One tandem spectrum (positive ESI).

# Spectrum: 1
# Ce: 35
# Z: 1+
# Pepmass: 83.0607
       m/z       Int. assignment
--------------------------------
   56.0503        4.6 C3H6N+ (HCN lost)
   57.0456        0.7 C2H5N2+ (C2H2 lost)
   83.0609      100.0 precursor
ID: The ion is C4H7N2+. May be an in-source fragment. Estimated probability 0.98. Eluted at 0.5 min.

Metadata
Source: Bacteroides fragilis
Acquired on: Thermo Q-Exactive HF
Preparation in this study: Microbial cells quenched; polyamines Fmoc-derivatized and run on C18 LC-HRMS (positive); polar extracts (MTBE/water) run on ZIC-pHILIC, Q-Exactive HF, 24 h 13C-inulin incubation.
This injection: strain: ATCC 25285; method: HILIC-HRMS; material: microbial cells; time: 24 h; treatment: 13C-labelled inulin tracer
Dataset: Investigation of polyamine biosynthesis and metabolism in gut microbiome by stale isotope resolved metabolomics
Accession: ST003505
